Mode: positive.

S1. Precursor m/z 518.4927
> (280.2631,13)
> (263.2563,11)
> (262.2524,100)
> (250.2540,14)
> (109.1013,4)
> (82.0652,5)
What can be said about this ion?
Ion formula C34H64NO2+; adduct and structure open. tR 591 s.
Annotated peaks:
280.2631 C18H34NO+
262.2524 C18H32N+
250.2540 C17H32N+
82.0652 C5H8N+

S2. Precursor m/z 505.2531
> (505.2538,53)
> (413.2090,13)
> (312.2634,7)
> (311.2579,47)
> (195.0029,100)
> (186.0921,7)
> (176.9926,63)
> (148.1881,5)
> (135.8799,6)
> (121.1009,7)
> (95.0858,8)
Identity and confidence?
Lipid LPG 16:1 (C22H43O9P, [M+Na]+); chains and positions are not fixed. tR 364 s.
Annotated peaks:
505.2538 C22H43NaO9P+ precursor
413.2090 C21H34O6P+ (loss of CH9NaO3)
311.2579 C19H35O3+
195.0029 C3H9NaO6P+
176.9926 C3H7NaO5P+
121.1009 C9H13+
95.0858 C7H11+

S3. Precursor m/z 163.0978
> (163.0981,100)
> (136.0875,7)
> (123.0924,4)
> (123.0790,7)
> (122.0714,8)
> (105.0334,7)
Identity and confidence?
Ion formula C8H11N4+; adduct and structure open. tR 646 s.
Annotated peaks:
163.0981 C8H11N4+ precursor
136.0875 C7H10N3+ (loss of HCN)
123.0924 C7H11N2+ (loss of CN2)
123.0790 C6H9N3+•
122.0714 C6H8N3+ (loss of C2H3N)

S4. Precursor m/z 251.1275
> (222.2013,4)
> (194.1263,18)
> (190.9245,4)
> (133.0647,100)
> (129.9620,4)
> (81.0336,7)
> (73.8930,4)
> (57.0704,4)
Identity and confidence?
Likely formula C14H18O4 ([M+H]+, ion C14H19O4+). Likely class: Benzene and substituted derivatives. tR 381 s.
Annotated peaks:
133.0647 C9H9O+
81.0336 C5H5O+
57.0704 C4H9+

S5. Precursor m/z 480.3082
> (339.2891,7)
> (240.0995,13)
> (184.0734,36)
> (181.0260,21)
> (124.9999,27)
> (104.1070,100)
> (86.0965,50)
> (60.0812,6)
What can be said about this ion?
Ion formula C23H47NO7P+; adduct and structure open. Likely class: Glycerophospholipids. tR 383 s.
Annotated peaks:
339.2891 C21H39O3+
240.0995 C8H19NO5P+
184.0734 C5H15NO4P+
181.0260 C5H10O5P+
124.9999 C2H6O4P+
104.1070 C5H14NO+
86.0965 C5H12N+
60.0812 C3H10N+

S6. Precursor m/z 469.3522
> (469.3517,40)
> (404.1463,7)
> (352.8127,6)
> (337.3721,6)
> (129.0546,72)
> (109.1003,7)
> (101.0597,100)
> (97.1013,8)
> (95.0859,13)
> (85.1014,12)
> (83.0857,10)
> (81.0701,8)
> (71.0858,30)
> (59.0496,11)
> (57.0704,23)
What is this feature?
Best formula C27H48O6 as [M+H]+; not identified further. tR 539 s.
Annotated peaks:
469.3517 C27H49O6+ precursor
129.0546 C6H9O3+
109.1003 C8H13+
101.0597 C5H9O2+
97.1013 C7H13+
95.0859 C7H11+
85.1014 C6H13+
83.0857 C6H11+
81.0701 C6H9+
71.0858 C5H11+
59.0496 C3H7O+
57.0704 C4H9+

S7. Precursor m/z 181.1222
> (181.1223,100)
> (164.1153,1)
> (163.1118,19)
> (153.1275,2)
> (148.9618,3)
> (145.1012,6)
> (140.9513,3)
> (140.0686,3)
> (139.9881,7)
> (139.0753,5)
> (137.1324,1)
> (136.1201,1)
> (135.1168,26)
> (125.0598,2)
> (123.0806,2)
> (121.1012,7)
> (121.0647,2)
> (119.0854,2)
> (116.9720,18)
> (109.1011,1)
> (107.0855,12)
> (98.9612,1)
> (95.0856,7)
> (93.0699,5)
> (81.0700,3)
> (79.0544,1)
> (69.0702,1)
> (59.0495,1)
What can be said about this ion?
Ion formula C11H17O2+; adduct and structure open. Possibly formed in the source. tR 264 s.
Annotated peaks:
181.1223 C11H17O2+ precursor
163.1118 C11H15O+ (loss of H2O)
153.1275 C10H17O+ (loss of CO)
145.1012 C11H13+ (loss of 2 H2O)
139.0753 C8H11O2+ (loss of C3H6)
135.1168 C10H15+ (loss of CH2O2)
125.0598 C7H9O2+ (loss of C4H8)
123.0806 C8H11O+ (loss of C3H6O)
121.1012 C9H13+ (loss of C2H4O2)
121.0647 C8H9O+ (loss of C3H8O)
119.0854 C9H11+ (loss of C2H6O2)
109.1011 C8H13+ (loss of C3H4O2)
107.0855 C8H11+ (loss of C3H6O2)
95.0856 C7H11+ (loss of C4H6O2)
93.0699 C7H9+ (loss of C4H8O2)
81.0700 C6H9+
79.0544 C6H7+
69.0702 C5H9+
59.0495 C3H7O+

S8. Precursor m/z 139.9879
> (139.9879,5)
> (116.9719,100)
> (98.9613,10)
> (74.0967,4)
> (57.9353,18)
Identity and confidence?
No annotation. tR 440 s.

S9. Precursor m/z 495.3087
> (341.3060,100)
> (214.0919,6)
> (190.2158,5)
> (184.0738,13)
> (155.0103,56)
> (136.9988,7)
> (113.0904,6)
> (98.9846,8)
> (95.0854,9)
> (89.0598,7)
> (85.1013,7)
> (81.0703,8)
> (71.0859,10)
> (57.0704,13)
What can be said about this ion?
Ion formula C24H48O8P+; adduct and structure open. Likely class: Glycerophospholipids. tR 445 s.
Annotated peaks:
341.3060 C21H41O3+
184.0738 C9H12O4+•
155.0103 C3H8O5P+
98.9846 H4O4P+
95.0854 C7H11+
89.0598 C4H9O2+
85.1013 C6H13+
81.0703 C6H9+
71.0859 C5H11+
57.0704 C4H9+

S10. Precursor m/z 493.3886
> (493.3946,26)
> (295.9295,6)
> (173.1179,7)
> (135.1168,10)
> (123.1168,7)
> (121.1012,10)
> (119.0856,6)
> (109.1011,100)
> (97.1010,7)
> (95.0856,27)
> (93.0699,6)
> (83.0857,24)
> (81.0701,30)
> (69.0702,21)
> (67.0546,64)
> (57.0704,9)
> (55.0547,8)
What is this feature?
Ion formula C30H53O5+; adduct and structure open. tR 537 s.
Annotated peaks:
493.3946 C30H53O5+ precursor
173.1179 C9H17O3+
135.1168 C10H15+
123.1168 C9H15+
121.1012 C9H13+
119.0856 C9H11+
109.1011 C8H13+
97.1010 C7H13+
95.0856 C7H11+
93.0699 C7H9+
83.0857 C6H11+
81.0701 C6H9+
69.0702 C5H9+
67.0546 C5H7+
57.0704 C4H9+
55.0547 C4H7+

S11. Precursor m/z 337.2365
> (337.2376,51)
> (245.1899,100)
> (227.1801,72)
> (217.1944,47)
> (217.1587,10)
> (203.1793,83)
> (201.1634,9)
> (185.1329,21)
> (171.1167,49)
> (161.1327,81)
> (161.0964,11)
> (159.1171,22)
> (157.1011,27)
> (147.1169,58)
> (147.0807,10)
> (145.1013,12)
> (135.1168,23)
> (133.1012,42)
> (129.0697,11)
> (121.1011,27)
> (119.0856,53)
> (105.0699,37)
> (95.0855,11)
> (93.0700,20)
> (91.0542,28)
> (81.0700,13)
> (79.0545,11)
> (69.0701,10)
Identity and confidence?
Ion formula C20H33O4+; adduct and structure open. tR 325 s.
Annotated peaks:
337.2376 C20H33O4+ precursor
245.1899 C17H25O+ (loss of C3H8O3)
227.1801 C17H23+
217.1944 C16H25+
217.1587 C15H21O+
203.1793 C15H23+
201.1634 C15H21+
185.1329 C14H17+
171.1167 C13H15+
161.1327 C12H17+
161.0964 C11H13O+
159.1171 C12H15+
157.1011 C12H13+
147.1169 C11H15+
147.0807 C10H11O+
145.1013 C11H13+
135.1168 C10H15+
133.1012 C10H13+
129.0697 C10H9+
121.1011 C9H13+
119.0856 C9H11+
105.0699 C8H9+
95.0855 C7H11+
93.0700 C7H9+
91.0542 C7H7+
81.0700 C6H9+
79.0545 C6H7+
69.0701 C5H9+

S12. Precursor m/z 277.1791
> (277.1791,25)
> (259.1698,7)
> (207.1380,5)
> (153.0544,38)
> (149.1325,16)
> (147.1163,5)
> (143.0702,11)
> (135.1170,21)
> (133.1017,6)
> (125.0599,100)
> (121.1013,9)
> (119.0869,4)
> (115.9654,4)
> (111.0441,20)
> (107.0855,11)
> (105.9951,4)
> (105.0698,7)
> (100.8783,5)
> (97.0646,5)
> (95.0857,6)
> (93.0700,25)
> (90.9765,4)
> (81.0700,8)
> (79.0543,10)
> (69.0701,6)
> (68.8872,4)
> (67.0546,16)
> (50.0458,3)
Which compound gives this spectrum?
Ion formula C17H25O3+; adduct and structure open. tR 359 s.
Annotated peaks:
277.1791 C17H25O3+ precursor
259.1698 C17H23O2+ (loss of H2O)
207.1380 C13H19O2+ (loss of C4H6O)
153.0544 C8H9O3+
149.1325 C11H17+
147.1163 C11H15+
143.0702 C7H11O3+
135.1170 C10H15+
133.1017 C10H13+
125.0599 C7H9O2+
121.1013 C9H13+
111.0441 C6H7O2+
107.0855 C8H11+
105.0698 C8H9+
97.0646 C6H9O+
95.0857 C7H11+
93.0700 C7H9+
81.0700 C6H9+
79.0543 C6H7+
69.0701 C5H9+
67.0546 C5H7+

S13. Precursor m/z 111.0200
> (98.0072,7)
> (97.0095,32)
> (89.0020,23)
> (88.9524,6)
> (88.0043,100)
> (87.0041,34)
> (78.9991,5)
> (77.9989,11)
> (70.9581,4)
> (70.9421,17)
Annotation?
No confident match or formula. tR 318 s.

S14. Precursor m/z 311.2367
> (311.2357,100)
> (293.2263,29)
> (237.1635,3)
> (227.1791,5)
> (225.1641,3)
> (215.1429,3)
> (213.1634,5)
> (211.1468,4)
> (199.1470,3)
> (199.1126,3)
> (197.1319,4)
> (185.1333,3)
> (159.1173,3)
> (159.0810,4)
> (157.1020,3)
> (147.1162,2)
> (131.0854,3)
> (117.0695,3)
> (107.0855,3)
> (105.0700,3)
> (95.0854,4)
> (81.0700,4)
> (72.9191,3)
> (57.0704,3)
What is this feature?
Ion formula C22H31O+; adduct and structure open. Likely class: Fatty Acyls. tR 439 s.
Annotated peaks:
311.2357 C22H31O+ precursor
293.2263 C22H29+ (loss of H2O)
237.1635 C18H21+ (loss of C4H10O)
227.1791 C17H23+ (loss of C5H8O)
225.1641 C17H21+ (loss of C5H10O)
215.1429 C15H19O+ (loss of C7H12)
213.1634 C16H21+ (loss of C6H10O)
199.1126 C14H15O+
197.1319 C15H17+
185.1333 C14H17+
159.1173 C12H15+
159.0810 C11H11O+
157.1020 C12H13+
147.1162 C11H15+
131.0854 C10H11+
117.0695 C9H9+
107.0855 C8H11+
105.0700 C8H9+
95.0854 C7H11+
81.0700 C6H9+
57.0704 C4H9+

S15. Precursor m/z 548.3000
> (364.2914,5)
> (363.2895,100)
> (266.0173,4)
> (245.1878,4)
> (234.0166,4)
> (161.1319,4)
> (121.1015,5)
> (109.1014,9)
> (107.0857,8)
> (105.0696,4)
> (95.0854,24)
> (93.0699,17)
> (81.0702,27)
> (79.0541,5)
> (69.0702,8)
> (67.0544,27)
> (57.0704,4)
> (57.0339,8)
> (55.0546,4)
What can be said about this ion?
Ion formula C26H47NO9P+; adduct and structure open. Likely class: Glycerophospholipids. tR 367 s.
Annotated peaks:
363.2895 C23H39O3+
161.1319 C12H17+
121.1015 C9H13+
109.1014 C8H13+
107.0857 C8H11+
95.0854 C7H11+
93.0699 C7H9+
81.0702 C6H9+
79.0541 C6H7+
69.0702 C5H9+
67.0544 C5H7+
57.0339 C3H5O+

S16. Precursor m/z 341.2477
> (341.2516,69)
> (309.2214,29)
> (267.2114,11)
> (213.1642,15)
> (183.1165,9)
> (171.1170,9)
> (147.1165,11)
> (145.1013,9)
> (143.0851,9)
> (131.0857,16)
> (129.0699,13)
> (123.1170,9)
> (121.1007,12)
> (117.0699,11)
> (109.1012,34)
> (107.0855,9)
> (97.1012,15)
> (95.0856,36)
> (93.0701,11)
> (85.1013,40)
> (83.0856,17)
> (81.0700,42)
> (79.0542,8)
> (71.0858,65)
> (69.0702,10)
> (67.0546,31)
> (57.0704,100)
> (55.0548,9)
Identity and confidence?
Ion formula probably C23H33O2+. tR 429 s.
Annotated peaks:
341.2516 C23H33O2+ precursor
309.2214 C22H29O+ (loss of CH4O)
267.2114 C20H27+ (loss of C3H6O2)
213.1642 C16H21+
183.1165 C14H15+
171.1170 C13H15+
147.1165 C11H15+
145.1013 C11H13+
143.0851 C11H11+
131.0857 C10H11+
129.0699 C10H9+
123.1170 C9H15+
121.1007 C9H13+
117.0699 C9H9+
109.1012 C8H13+
107.0855 C8H11+
97.1012 C7H13+
95.0856 C7H11+
93.0701 C7H9+
85.1013 C6H13+
83.0856 C6H11+
81.0700 C6H9+
79.0542 C6H7+
71.0858 C5H11+
69.0702 C5H9+
67.0546 C5H7+
57.0704 C4H9+
55.0548 C4H7+

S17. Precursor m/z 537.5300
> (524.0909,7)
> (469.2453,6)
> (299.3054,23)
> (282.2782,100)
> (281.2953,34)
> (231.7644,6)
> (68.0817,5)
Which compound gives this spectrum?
No annotation. tR 621 s.

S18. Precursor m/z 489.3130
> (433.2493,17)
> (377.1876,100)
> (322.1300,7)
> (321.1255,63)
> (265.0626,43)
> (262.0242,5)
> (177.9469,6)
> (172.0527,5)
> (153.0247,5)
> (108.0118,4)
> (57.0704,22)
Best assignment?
Likely formula C29H45O4P ([M+H]+, ion C29H46O4P+). Likely class: Organic phosphoric acids and derivatives. tR 549 s.
Structure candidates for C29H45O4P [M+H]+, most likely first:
bis(2,4-ditert-butylphenyl) methyl phosphate, COP(=O)(Oc1ccc(C(C)(C)C)cc1C(C)(C)C)Oc1ccc(C(C)(C)C)cc1C(C)(C)C: 0.30
Cc1cc(C(C)(C)C)c(OP(=O)(O)Oc2ccc(C(C)(C)C)cc2C(C)(C)C)c(C(C)(C)C)c1 (in silico): 0.08
none of these: 0.62
Annotated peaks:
433.2493 C25H38O4P+ (loss of C4H8)
377.1876 C21H30O4P+
321.1255 C17H22O4P+
265.0626 C13H14O4P+
57.0704 C4H9+

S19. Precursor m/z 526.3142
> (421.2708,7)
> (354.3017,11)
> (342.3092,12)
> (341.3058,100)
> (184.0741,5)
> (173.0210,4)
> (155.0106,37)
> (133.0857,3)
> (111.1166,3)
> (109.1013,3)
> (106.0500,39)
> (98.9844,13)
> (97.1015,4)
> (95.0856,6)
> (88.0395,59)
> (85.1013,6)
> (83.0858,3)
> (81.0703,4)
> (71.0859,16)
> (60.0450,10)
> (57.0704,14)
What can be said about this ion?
Level 3: C24H48NO9P | [M+H]+ | LPS 18:0 or isomer. The spectrum gives chain length, not branching or attachment site. Compound class: lysophosphatidylserine. tR 456 s.
Annotated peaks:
421.2708 C21H42O6P+
354.3017 C21H40NO3+
341.3058 C21H41O3+
173.0210 C3H10O6P+
155.0106 C3H8O5P+
133.0857 C6H13O3+
111.1166 C8H15+
109.1013 C8H13+
106.0500 C3H8NO3+
98.9844 H4O4P+
97.1015 C7H13+
95.0856 C7H11+

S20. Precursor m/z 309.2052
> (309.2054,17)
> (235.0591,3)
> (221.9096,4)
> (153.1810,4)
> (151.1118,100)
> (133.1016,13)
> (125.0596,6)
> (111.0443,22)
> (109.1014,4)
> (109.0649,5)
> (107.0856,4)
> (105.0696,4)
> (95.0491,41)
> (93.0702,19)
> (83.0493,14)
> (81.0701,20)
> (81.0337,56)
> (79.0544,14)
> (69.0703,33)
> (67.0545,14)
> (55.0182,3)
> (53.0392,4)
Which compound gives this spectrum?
Ion formula probably C18H29O4+. tR 317 s.
Annotated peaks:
309.2054 C18H29O4+ precursor
151.1118 C10H15O+
133.1016 C10H13+
125.0596 C7H9O2+
111.0443 C6H7O2+
109.0649 C7H9O+
107.0856 C8H11+
105.0696 C8H9+
95.0491 C6H7O+
93.0702 C7H9+
83.0493 C5H7O+
81.0701 C6H9+
81.0337 C5H5O+
79.0544 C6H7+
69.0703 C5H9+
67.0545 C5H7+

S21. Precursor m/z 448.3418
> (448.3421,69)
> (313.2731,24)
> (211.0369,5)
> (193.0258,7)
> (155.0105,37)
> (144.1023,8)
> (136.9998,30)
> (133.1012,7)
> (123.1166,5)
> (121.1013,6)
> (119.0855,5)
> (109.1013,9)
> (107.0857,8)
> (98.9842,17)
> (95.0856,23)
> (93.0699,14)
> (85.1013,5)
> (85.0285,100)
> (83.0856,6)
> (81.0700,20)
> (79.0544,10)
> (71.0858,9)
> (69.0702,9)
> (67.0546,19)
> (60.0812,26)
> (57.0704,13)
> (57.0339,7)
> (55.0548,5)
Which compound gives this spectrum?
Ion formula C27H46NO4+; adduct and structure open. Likely class: Fatty Acyls. tR 387 s.
Annotated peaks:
448.3421 C27H46NO4+ precursor
313.2731 C19H37O3+
144.1023 C7H14NO2+
133.1012 C10H13+
123.1166 C9H15+
121.1013 C9H13+
119.0855 C9H11+
109.1013 C8H13+
107.0857 C8H11+
95.0856 C7H11+
93.0699 C7H9+
85.1013 C6H13+
85.0285 C4H5O2+
83.0856 C6H11+
81.0700 C6H9+
79.0544 C6H7+
71.0858 C5H11+
69.0702 C5H9+
67.0546 C5H7+
60.0812 C3H10N+
57.0704 C4H9+
57.0339 C3H5O+
55.0548 C4H7+

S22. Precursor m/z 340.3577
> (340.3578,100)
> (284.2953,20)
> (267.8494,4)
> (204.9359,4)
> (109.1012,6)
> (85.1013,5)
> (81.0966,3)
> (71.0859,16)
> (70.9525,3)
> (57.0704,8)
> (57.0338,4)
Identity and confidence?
Ion formula probably C22H46NO+. tR 548 s.
Structure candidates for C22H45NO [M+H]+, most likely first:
Docosanamide, CCCCCCCCCCCCCCCCCCCCCC(N)=O: 0.16
N-butyloctadecanamide, CCCCCCCCCCCCCCCCCC(=O)NCCCC: 0.14
none of these: 0.70
Annotated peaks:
340.3578 C22H46NO+ precursor
284.2953 C18H38NO+ (loss of C4H8)
109.1012 C8H13+
85.1013 C6H13+
71.0859 C5H11+
57.0704 C4H9+
57.0338 C3H5O+

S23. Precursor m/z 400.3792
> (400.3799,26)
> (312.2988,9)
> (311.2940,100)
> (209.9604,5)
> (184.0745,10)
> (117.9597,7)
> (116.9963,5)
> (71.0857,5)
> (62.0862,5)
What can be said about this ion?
Ion formula C24H50NO3+; adduct and structure open. tR 454 s.
Structure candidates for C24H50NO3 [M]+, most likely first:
2-hydroxyethyl-dimethyl-(2-octadecanoyloxyethyl)azanium, CCCCCCCCCCCCCCCCCC(=O)OCC[N+](C)(C)CCO: 0.40
none of these: 0.60
Annotated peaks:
400.3799 C24H50NO3+ precursor
311.2940 C20H39O2+ (loss of C4H11NO)
71.0857 C5H11+

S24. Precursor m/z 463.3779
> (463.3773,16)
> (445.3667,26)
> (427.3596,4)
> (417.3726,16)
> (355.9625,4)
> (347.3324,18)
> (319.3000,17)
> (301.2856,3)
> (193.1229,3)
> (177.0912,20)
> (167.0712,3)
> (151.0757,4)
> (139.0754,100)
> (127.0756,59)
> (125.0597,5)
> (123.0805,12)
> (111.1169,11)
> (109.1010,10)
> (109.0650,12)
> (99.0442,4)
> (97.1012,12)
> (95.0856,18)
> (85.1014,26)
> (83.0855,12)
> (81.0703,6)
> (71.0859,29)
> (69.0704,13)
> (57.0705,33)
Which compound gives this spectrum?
Ion formula C29H51O4+; adduct and structure open. tR 550 s.
Annotated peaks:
463.3773 C29H51O4+ precursor
445.3667 C29H49O3+ (loss of H2O)
417.3726 C28H49O2+ (loss of CH2O2)
347.3324 C24H43O+
319.3000 C22H39O+
177.0912 C11H13O2+
139.0754 C8H11O2+
127.0756 C7H11O2+
125.0597 C7H9O2+
123.0805 C8H11O+
111.1169 C8H15+
109.1010 C8H13+
109.0650 C7H9O+
97.1012 C7H13+
95.0856 C7H11+
85.1014 C6H13+
83.0855 C6H11+
81.0703 C6H9+
71.0859 C5H11+
69.0704 C5H9+
57.0705 C4H9+

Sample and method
Sample origin: Mus musculus
Instrument: Q Exactive
Preparation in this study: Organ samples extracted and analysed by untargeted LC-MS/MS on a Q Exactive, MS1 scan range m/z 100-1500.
Sex: female
Title: ABX 3D Mouse Plates 22-28
